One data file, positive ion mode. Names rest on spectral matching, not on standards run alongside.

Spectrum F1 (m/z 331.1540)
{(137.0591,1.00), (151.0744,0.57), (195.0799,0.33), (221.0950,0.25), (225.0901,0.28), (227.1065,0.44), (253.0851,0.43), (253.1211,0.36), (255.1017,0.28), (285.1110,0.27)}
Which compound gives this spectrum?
The ion is C19H23O5+. Confidence 1.00. Observed at 226 s.
Annotated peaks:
285.1110 = C17H17O4+ loss of C2H6O
255.1017 = C16H15O3+ loss of C3H8O2
253.1211 = C17H17O2+ loss of C2H6O3
253.0851 = C16H13O3+ loss of C3H10O2
227.1065 = C15H15O2+
225.0901 = C15H13O2+
221.0950 = C16H13O+
195.0799 = C14H11O+
151.0744 = C9H11O2+
137.0591 = C8H9O2+

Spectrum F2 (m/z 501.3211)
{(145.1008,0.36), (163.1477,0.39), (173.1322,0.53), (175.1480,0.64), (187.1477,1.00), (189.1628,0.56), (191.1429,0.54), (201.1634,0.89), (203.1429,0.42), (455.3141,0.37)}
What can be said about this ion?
Likely formula C30H44O6 ([M+H]+, ion C30H45O6+). Confidence 0.87. Observed at 265 s.
Annotated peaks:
455.3141 = C29H43O4+ loss of CH2O2
203.1429 = C14H19O+
201.1634 = C15H21+
191.1429 = C13H19O+
189.1628 = C14H21+
187.1477 = C14H19+
175.1480 = C13H19+
173.1322 = C13H17+
163.1477 = C12H19+
145.1008 = C11H13+

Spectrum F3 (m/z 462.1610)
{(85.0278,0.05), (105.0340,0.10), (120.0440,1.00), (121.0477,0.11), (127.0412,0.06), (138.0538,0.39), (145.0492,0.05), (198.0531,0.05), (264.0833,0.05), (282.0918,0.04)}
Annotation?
Likely formula C19H27NO12 ([M+H]+, ion C19H28NO12+). Likely class: Benzene and substituted derivatives. Confidence 0.91. Observed at 74 s.
Annotated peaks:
198.0531 = C12H8NO2+
145.0492 = C6H9O4+
138.0538 = C7H8NO2+
120.0440 = C7H6NO+
105.0340 = C7H5O+
85.0278 = C4H5O2+
Candidates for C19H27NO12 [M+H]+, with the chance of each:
Nc1ccc(C(=O)OCC2OC(OC3(CO)OC(CO)C(O)C3O)C(O)C(O)C2O)cc1: 41%
Nc1ccc(C(=O)OCC2(OC3OC(CO)C(O)C(O)C3O)OC(CO)C(O)C2O)cc1: 3%
other: 56%

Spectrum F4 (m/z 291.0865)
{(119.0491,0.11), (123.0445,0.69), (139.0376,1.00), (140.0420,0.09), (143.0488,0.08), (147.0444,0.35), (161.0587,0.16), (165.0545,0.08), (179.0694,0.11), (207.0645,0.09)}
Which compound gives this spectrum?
Level 2: epicatechin | C15H14O6 | [M+H]+ | Oc1cc(O)c2c(c1)OC(c1ccc(O)c(O)c1)C(O)C2 Ambiguous: 3`,4,4`,5,7-Pentahydroxyflavan (Oc1cc(O)c2c(c1)OC(c1ccc(O)c(O)c1)CC2O) fits too. (Phenylpropanoids and polyketides > Flavonoids). Observed at 97 s.
Annotated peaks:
207.0645 = C11H11O4+ loss of C4H4O2
179.0694 = C10H11O3+
165.0545 = C9H9O3+
161.0587 = C10H9O2+
147.0444 = C9H7O2+
143.0488 = C10H7O+
139.0376 = C7H7O3+
123.0445 = C7H7O2+
119.0491 = C8H7O+

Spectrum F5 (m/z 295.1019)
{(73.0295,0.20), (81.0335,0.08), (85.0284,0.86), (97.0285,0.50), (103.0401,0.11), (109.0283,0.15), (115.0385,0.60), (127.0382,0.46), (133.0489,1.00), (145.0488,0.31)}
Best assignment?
The ion is C11H19O9+. Confidence 1.00. Observed at 269 s.
Annotated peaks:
145.0488 = C6H9O4+
133.0489 = C5H9O4+
127.0382 = C6H7O3+
115.0385 = C5H7O3+
109.0283 = C6H5O2+
103.0401 = C4H7O3+
97.0285 = C5H5O2+
85.0284 = C4H5O2+
81.0335 = C5H5O+
73.0295 = C3H5O2+

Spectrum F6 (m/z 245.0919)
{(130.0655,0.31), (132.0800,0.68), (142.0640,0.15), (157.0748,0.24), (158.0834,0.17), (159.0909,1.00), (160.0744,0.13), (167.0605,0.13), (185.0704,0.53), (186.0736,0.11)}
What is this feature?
Likely formula C13H12N2O3 ([M+H]+, ion C13H13N2O3+). Likely class: Indoles and derivatives. Confidence 0.70. Observed at 215 s.
Annotated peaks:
185.0704 = C11H9N2O+ loss of C2H4O2
167.0605 = C11H7N2+ loss of C2H6O3
160.0744 = C10H10NO+ loss of C3H3NO2
159.0909 = C10H11N2+ loss of C3H2O3
157.0748 = C10H9N2+ loss of C3H4O3
142.0640 = C10H8N+
132.0800 = C9H10N+
130.0655 = C9H8N+
Candidates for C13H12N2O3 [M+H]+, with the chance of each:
O=C(O)CC(=O)NC=Cc1c[nH]c2ccccc12 (in silico): 5%
4-(1H-indol-3-yl)-2-oxopyrrolidine-3-carboxylic acid, O=C(O)C1C(=O)NCC1c1c[nH]c2ccccc12: 5%
other: 90%

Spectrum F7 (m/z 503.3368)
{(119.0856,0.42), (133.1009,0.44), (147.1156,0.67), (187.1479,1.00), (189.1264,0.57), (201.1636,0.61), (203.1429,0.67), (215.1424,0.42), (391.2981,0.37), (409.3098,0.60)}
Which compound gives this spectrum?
The ion is C30H47O6+. Confidence 1.00. Observed at 277 s.
Annotated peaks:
409.3098 = C28H41O2+ loss of C2H6O4
391.2981 = C28H39O+
215.1424 = C15H19O+
203.1429 = C14H19O+
201.1636 = C15H21+
189.1264 = C13H17O+
187.1479 = C14H19+
147.1156 = C11H15+
133.1009 = C10H13+
119.0856 = C9H11+

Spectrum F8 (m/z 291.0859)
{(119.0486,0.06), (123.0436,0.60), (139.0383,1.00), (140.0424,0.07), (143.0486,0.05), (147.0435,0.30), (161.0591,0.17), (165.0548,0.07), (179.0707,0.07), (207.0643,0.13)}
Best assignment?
Putatively epicatechin (C15H14O6, [M+H]+): c12cc(O)cc(O)c1CC(O)C(c1ccc(O)c(O)c1)O2 The isomer 3`,4,4`,5,7-Pentahydroxyflavan (Oc1cc(O)c2c(c1)OC(c1ccc(O)c(O)c1)CC2O) fits about as well. Compound class: Flavonoids. Observed at 184 s.
Annotated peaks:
207.0643 = C11H11O4+ loss of C4H4O2
179.0707 = C10H11O3+
165.0548 = C9H9O3+
161.0591 = C10H9O2+
147.0435 = C9H7O2+
143.0486 = C10H7O+
139.0383 = C7H7O3+
123.0436 = C7H7O2+
119.0486 = C8H7O+

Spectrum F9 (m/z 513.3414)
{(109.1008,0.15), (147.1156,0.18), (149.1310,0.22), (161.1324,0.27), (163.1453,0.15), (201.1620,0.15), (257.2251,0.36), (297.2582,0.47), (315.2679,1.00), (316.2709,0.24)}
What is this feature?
Likely formula C28H48O8 ([M+H]+, ion C28H49O8+). Confidence 0.95. Observed at 285 s.
Annotated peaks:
315.2679 = C22H35O+
257.2251 = C19H29+
201.1620 = C15H21+
161.1324 = C12H17+
149.1310 = C11H17+
147.1156 = C11H15+
109.1008 = C8H13+
Candidates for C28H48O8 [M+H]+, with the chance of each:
CC1(COC2OC(CO)C(O)C(O)C2O)C(O)CCC2(C)C1CCC1(C)C2CCC2C(O)CCC21C: 36%
other: 64%

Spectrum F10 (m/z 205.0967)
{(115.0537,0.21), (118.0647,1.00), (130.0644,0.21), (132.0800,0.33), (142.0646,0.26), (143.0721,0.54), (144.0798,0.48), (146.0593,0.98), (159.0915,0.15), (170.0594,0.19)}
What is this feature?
[M+H]+ of Tryptophan (C11H12N2O2); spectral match. NC(Cc1c[nH]c2ccccc12)C(=O)O. (Indoles and derivatives). Observed at 54 s.
Annotated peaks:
170.0594 = C11H8NO+ loss of H2O + NH3
159.0915 = C10H11N2+ tryptophan immonium
146.0593 = C9H8NO+ loss of C2H5NO
144.0798 = C10H10N+ loss of CH3NO2
142.0646 = C10H8N+ loss of CH5NO2
132.0800 = C9H10N+ loss of C2H3NO2
130.0644 = C9H8N+ indolylmethyl (quinolinium)
118.0647 = C8H8N+ loss of C3H5NO2
115.0537 = C9H7+ loss of C2H6N2O2

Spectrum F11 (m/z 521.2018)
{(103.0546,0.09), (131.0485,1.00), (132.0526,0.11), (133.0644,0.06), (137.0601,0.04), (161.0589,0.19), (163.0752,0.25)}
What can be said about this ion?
The ion is C26H33O11+. Confidence 1.00. Observed at 200 s.
Annotated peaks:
163.0752 = C10H11O2+
161.0589 = C10H9O2+
137.0601 = C8H9O2+
133.0644 = C9H9O+
131.0485 = C9H7O+
103.0546 = C8H7+

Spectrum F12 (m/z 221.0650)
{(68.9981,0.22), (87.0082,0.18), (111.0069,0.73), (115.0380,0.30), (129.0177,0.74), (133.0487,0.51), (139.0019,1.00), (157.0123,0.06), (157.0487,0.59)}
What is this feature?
Likely formula C8H12O7 ([M+H]+, ion C8H13O7+). Likely class: Carboxylic acids and derivatives. Confidence 0.99. Observed at 47 s.
Annotated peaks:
157.0487 = C7H9O4+ loss of CH2O2 + H2O
157.0123 = C6H5O5+ loss of C2H8O2
133.0487 = C5H9O4+ loss of C3H4O3
129.0177 = C5H5O4+ loss of C3H8O3
115.0380 = C5H7O3+
111.0069 = C5H3O3+
87.0082 = C3H3O3+
68.9981 = C3HO2+
Candidates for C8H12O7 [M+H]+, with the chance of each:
2-(2-ethoxy-2-oxoethyl)-2-hydroxybutanedioic acid, CCOC(=O)CC(O)(CC(=O)O)C(=O)O: 40%
Citronensauredimethylester, COC(=O)CC(O)(CC(=O)OC)C(=O)O: 4%
3-ethoxycarbonyl-3-hydroxypentanedioic acid, CCOC(=O)C(O)(CC(=O)O)CC(=O)O: 3%
other: 53%

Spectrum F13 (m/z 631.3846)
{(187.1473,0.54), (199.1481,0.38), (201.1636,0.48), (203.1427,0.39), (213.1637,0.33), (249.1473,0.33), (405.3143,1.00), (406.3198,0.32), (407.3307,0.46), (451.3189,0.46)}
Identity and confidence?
The ion is C36H55O9+. Confidence 0.97. Observed at 273 s.
Annotated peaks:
451.3189 = C30H43O3+
407.3307 = C29H43O+
405.3143 = C29H41O+
249.1473 = C15H21O3+
213.1637 = C16H21+
203.1427 = C14H19O+
201.1636 = C15H21+
199.1481 = C15H19+
187.1473 = C14H19+

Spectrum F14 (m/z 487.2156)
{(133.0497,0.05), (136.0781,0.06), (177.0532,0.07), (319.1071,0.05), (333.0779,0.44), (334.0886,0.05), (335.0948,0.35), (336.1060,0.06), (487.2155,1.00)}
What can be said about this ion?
Likely formula C21H36O11 ([M+Na]+, ion C21H36NaO11+). Likely class: Fatty Acyls. Confidence 0.95. Observed at 219 s.
Annotated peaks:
487.2155 = C21H36NaO11+ (precursor)
133.0497 = C5H9O4+
Candidates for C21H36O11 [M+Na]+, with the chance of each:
C=CC(C)(CCC=C(C)CO)OC1OC(COC2OCC(O)C(O)C2O)C(O)C(O)C1O: 8%
C=CC(C)(CCC=C(C)CO)OC1OC(COC2OCC(O)(CO)C2O)C(O)C(O)C1O: 5%
other: 87%

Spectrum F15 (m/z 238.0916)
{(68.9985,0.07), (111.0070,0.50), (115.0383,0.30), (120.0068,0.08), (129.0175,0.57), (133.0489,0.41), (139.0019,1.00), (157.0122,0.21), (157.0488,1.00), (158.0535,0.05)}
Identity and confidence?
Likely formula C8H12O7 ([M+NH4]+, ion C8H16NO7+). Likely class: Carboxylic acids and derivatives. Confidence 1.00. Observed at 50 s.
Annotated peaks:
157.0488 = C7H9O4+ loss of CH7NO3
157.0122 = C6H5O5+ loss of C2H11NO2
133.0489 = C5H9O4+
129.0175 = C5H5O4+
115.0383 = C5H7O3+
111.0070 = C5H3O3+
Candidates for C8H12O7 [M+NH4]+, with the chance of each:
2-(2-ethoxy-2-oxoethyl)-2-hydroxybutanedioic acid, CCOC(=O)CC(O)(CC(=O)O)C(=O)O: 24%
3-ethoxycarbonyl-3-hydroxypentanedioic acid, CCOC(=O)C(O)(CC(=O)O)CC(=O)O: 6%
other: 70%

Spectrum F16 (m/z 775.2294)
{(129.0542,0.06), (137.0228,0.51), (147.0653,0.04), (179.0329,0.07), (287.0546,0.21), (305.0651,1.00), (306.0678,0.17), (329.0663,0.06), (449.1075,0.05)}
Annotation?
Likely formula C33H42O21 ([M+H]+, ion C33H43O21+). Likely class: Flavonoids. Confidence 0.98. Observed at 181 s.
Annotated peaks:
449.1075 = C21H21O11+
329.0663 = C17H13O7+
305.0651 = C15H13O7+
287.0546 = C15H11O6+
179.0329 = C9H7O4+
147.0653 = C6H11O4+
137.0228 = C7H5O3+
129.0542 = C6H9O3+

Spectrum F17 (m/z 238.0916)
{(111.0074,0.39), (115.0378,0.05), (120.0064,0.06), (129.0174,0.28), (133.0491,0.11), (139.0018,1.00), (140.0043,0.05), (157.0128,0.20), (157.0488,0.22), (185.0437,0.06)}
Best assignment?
Likely formula C8H12O7 ([M+NH4]+, ion C8H16NO7+). Likely class: Carboxylic acids and derivatives. Confidence 1.00. Observed at 54 s.
Annotated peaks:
185.0437 = C8H9O5+ loss of 2 H2O + NH3
157.0488 = C7H9O4+ loss of CH7NO3
157.0128 = C6H5O5+ loss of C2H11NO2
133.0491 = C5H9O4+
129.0174 = C5H5O4+
115.0378 = C5H7O3+
111.0074 = C5H3O3+
Candidates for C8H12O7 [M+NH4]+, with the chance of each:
2-(2-ethoxy-2-oxoethyl)-2-hydroxybutanedioic acid, CCOC(=O)CC(O)(CC(=O)O)C(=O)O: 24%
3-ethoxycarbonyl-3-hydroxypentanedioic acid, CCOC(=O)C(O)(CC(=O)O)CC(=O)O: 6%
other: 70%

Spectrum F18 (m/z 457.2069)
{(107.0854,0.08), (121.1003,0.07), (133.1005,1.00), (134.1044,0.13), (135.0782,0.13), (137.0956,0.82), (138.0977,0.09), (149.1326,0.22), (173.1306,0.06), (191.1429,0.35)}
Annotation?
The ion is C22H33O10+. Likely class: Fatty Acyls. Confidence 0.98. Observed at 252 s.
Annotated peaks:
191.1429 = C13H19O+
173.1306 = C13H17+
149.1326 = C11H17+
137.0956 = C9H13O+
133.1005 = C10H13+
121.1003 = C9H13+
107.0854 = C8H11+

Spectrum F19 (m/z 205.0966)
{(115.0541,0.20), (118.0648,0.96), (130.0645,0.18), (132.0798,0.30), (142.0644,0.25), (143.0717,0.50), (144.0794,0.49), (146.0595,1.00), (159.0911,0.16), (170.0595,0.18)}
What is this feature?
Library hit: Tryptophan; C11H12N2O2; [M+H]+; NC(Cc1c[nH]c2ccccc12)C(=O)O. Compound class: Organoheterocyclic compounds > Indoles and derivatives. Observed at 51 s.
Annotated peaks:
170.0595 = C11H8NO+ loss of H2O + NH3
159.0911 = C10H11N2+ tryptophan immonium
146.0595 = C9H8NO+ loss of C2H5NO
144.0794 = C10H10N+ loss of CH3NO2
142.0644 = C10H8N+ loss of CH5NO2
132.0798 = C9H10N+ loss of C2H3NO2
130.0645 = C9H8N+ indolylmethyl (quinolinium)
118.0648 = C8H8N+ loss of C3H5NO2
115.0541 = C9H7+ loss of C2H6N2O2

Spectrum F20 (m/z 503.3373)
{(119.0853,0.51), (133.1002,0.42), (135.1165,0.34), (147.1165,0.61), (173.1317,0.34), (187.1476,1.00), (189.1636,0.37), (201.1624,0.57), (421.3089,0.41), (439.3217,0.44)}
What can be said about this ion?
Likely formula C30H46O6 ([M+H]+, ion C30H47O6+). Likely class: Prenol lipids. Confidence 0.91. Observed at 280 s.
Annotated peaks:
439.3217 = C29H43O3+ loss of CH2O2 + H2O
421.3089 = C29H41O2+ loss of CH6O4
201.1624 = C15H21+
189.1636 = C14H21+
187.1476 = C14H19+
173.1317 = C13H17+
147.1165 = C11H15+
135.1165 = C10H15+
133.1002 = C10H13+
119.0853 = C9H11+

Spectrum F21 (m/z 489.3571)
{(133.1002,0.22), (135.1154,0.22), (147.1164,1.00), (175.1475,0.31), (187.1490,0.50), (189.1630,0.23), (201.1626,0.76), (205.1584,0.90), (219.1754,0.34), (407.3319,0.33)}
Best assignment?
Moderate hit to euscaphic acid, CC1CCC2(C(=O)O)CCC3(C)C(=CCC4C5(C)CC(O)C(O)C(C)(C)C5CCC43C)C2C1(C)O; C30H48O5 as [M+H]+. The formula is firmer than the structure. Ambiguous: arjunic acid (CC1(C)CCC2(C(=O)O)CCC3(C)C(=CCC4C5(C)CC(O)C(O)C(C)(C)C5CCC43C)C2C1O) fits too. (Prenol lipids). Observed at 302 s.
Annotated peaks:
407.3319 = C29H43O+ loss of CH6O4
219.1754 = C15H23O+
205.1584 = C14H21O+
201.1626 = C15H21+
189.1630 = C14H21+
187.1490 = C14H19+
175.1475 = C13H19+
147.1164 = C11H15+
135.1154 = C10H15+
133.1002 = C10H13+

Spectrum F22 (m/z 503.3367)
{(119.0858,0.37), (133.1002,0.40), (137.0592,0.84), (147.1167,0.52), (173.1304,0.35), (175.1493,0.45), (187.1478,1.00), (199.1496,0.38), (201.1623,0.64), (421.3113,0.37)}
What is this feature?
Likely formula C30H46O6 ([M+H]+, ion C30H47O6+). Confidence 0.91. Observed at 282 s.
Annotated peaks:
421.3113 = C29H41O2+ loss of CH6O4
201.1623 = C15H21+
187.1478 = C14H19+
175.1493 = C13H19+
147.1167 = C11H15+
137.0592 = C8H9O2+
133.1002 = C10H13+
119.0858 = C9H11+

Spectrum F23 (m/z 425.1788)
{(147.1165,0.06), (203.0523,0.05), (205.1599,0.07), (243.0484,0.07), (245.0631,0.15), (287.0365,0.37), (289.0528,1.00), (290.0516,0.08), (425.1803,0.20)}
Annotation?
Likely formula C19H30O9 ([M+Na]+, ion C19H30NaO9+). Confidence 0.94. Observed at 300 s.
Annotated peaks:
425.1803 = C19H30NaO9+ (precursor)
205.1599 = C14H21O+
203.0523 = C6H12NaO6+
147.1165 = C11H15+
Candidates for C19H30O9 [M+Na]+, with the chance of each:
C=CC(C)(CCC=C(C)C)OC1OC(COC(=O)CC(=O)O)C(O)C(O)C1O: 49%
CC(C)=CCCC(C)=CCOC1OC(COC(=O)CC(=O)O)C(O)C(O)C1O: 18%
other: 33%

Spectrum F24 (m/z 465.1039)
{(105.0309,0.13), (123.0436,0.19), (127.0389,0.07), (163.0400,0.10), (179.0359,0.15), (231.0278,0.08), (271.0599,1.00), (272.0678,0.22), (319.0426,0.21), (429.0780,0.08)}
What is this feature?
The ion is C21H21O12+. Confidence 0.99. Observed at 108 s.
Annotated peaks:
429.0780 = C21H17O10+ loss of 2 H2O
319.0426 = C15H11O8+
271.0599 = C15H11O5+
231.0278 = C12H7O5+
163.0400 = C9H7O3+
127.0389 = C6H7O3+
123.0436 = C7H7O2+

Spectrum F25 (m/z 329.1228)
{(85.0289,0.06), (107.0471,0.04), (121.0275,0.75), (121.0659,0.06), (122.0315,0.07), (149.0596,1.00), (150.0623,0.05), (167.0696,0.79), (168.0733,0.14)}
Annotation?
C15H20O8, seen as [M+H]+. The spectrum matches 1-(4-hydroxyphenyl)-3-[(2R,3R,4S,5S,6R)-3,4,5-trihydroxy-6-(hydroxymethyl)oxan-2-yl]oxypropan-1-one, O=C(CCOC1OC(CO)C(O)C(O)C1O)c1ccc(O)cc1 (MSI level 2). A positional isomer or stereoisomer could give the same spectrum. Class: Lipids and lipid-like molecules > Fatty Acyls. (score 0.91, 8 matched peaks). Observed at 86 s.
Annotated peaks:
167.0696 = C9H11O3+
149.0596 = C9H9O2+
121.0659 = C8H9O+
121.0275 = C7H5O2+
85.0289 = C4H5O2+

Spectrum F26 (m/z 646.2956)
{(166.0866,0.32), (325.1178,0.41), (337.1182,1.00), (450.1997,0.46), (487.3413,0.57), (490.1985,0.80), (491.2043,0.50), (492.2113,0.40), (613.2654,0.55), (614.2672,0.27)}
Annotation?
No confident match or formula. Observed at 305 s.

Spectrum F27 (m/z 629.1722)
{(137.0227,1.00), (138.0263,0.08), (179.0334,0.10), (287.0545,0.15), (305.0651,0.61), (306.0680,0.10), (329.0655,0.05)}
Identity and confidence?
The ion is C27H33O17+. Likely class: Flavonoids. Confidence 1.00. Observed at 185 s.
Annotated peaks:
329.0655 = C17H13O7+
305.0651 = C15H13O7+
287.0545 = C15H11O6+
179.0334 = C9H7O4+
137.0227 = C7H5O3+

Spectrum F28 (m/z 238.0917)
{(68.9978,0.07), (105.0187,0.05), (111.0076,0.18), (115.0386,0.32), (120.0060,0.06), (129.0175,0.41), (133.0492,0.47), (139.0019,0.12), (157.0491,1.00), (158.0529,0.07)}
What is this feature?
Likely formula C8H12O7 ([M+NH4]+, ion C8H16NO7+). Likely class: Carboxylic acids and derivatives. Confidence 0.96. Observed at 46 s.
Annotated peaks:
157.0491 = C7H9O4+ loss of CH7NO3
133.0492 = C5H9O4+
129.0175 = C5H5O4+
115.0386 = C5H7O3+
111.0076 = C5H3O3+
105.0187 = C3H5O4+
68.9978 = C3HO2+
Candidates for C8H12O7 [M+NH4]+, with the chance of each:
2-(2-ethoxy-2-oxoethyl)-2-hydroxybutanedioic acid, CCOC(=O)CC(O)(CC(=O)O)C(=O)O: 24%
3-ethoxycarbonyl-3-hydroxypentanedioic acid, CCOC(=O)C(O)(CC(=O)O)CC(=O)O: 6%
other: 70%

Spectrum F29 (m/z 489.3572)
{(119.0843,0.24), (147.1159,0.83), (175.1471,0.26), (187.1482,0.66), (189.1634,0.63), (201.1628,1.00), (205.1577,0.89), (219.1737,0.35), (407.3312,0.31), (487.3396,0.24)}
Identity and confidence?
Formula C30H48O5, ion [M+H]+. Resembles euscaphic acid (CC1CCC2(C(=O)O)CCC3(C)C(=CCC4C5(C)CC(O)C(O)C(C)(C)C5CCC43C)C2C1(C)O) but not peak for peak; possibly an isomer. Compound class: Prenol lipids. Observed at 377 s.
Annotated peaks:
407.3312 = C29H43O+ loss of CH6O4
219.1737 = C15H23O+
205.1577 = C14H21O+
201.1628 = C15H21+
189.1634 = C14H21+
187.1482 = C14H19+
175.1471 = C13H19+
147.1159 = C11H15+
119.0843 = C9H11+

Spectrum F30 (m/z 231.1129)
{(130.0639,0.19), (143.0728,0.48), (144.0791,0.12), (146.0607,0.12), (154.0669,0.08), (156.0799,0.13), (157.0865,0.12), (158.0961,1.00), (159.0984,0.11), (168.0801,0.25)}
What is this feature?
Level 2: Tetrahydroharman-3-carboxylic acid | C13H14N2O2 | [M+H]+ | CC1NC(C(=O)O)Cc2c1[nH]c1ccccc21. Belongs to Harmala alkaloids. Observed at 110 s.
Annotated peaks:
168.0801 = C12H10N+ loss of CH5NO2
158.0961 = C11H12N+ loss of C2H3NO2
156.0799 = C11H10N+ loss of C2H5NO2
146.0607 = C9H8NO+ loss of C4H7NO
130.0639 = C9H8N+ indolylmethyl (quinolinium)

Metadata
Source given for the study: food metagenome
Acquired on: maXis
Food category: food_source_plant
Material: Raspberries_red_raw
Setting: solid material, frozen
Method: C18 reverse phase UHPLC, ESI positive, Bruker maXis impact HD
Extract: ethanol-water (19:1)
Project: GFOP - Food - Beverage - Data set 1
Keywords: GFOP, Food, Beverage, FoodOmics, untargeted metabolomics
